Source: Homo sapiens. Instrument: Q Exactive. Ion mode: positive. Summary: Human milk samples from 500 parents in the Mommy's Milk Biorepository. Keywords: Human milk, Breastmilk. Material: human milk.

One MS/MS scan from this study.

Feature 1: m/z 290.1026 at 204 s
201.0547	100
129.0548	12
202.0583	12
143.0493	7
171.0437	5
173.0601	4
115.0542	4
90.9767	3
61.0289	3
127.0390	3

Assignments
1 (290.1026): Ion formula C15H16NO5+; adduct and structure open.
